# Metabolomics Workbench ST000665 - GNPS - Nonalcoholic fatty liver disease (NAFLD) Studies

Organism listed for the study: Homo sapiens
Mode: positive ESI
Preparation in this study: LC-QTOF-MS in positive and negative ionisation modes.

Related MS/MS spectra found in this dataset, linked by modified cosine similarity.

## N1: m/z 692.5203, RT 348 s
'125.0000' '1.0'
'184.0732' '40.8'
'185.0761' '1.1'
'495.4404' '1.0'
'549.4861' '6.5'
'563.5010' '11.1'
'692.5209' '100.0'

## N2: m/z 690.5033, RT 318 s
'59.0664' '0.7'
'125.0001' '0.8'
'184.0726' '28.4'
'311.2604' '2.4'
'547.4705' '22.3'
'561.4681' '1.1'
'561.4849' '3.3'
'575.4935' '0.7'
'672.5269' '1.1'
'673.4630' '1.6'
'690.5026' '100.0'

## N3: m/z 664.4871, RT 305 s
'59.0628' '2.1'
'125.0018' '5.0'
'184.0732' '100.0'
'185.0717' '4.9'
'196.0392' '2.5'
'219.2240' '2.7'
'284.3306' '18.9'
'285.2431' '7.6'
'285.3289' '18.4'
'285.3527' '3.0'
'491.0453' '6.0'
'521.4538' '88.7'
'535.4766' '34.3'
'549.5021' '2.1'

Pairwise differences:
N3 to N2: +26.0162, +C2H2
N3 to N1: +28.0332, +C2H4

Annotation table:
N3: Fragments are those of a phosphatidylcholine. Mass fits PC 27:0, C35H70NO8P, as [M+H]+.
N2: PC 29:1, C37H72NO8P, [M+H]+; phosphatidylcholine by its class-specific fragments. Sum composition; the individual chains are not resolved.
N1: Fragments are those of a phosphatidylcholine. Mass fits PC 29:0, C37H74NO8P, as [M+H]+.
